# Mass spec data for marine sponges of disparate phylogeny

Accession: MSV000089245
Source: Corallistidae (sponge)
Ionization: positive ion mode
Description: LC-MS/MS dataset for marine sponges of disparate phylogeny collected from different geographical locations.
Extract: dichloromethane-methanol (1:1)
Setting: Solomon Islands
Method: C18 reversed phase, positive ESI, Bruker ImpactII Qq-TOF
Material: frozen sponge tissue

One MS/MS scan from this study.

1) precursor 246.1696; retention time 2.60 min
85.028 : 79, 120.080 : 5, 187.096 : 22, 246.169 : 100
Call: The ion is C12H24NO4+. Estimated probability 0.93.
Peak formulas, by exact mass: m/z 85.028 C4H5O2+ loss of C8H19NO2 | m/z 120.080 C8H10N+ loss of C4H14O4 | m/z 187.096 C9H15O4+ loss of C3H9N | m/z 246.169 C12H24NO4+ (precursor)
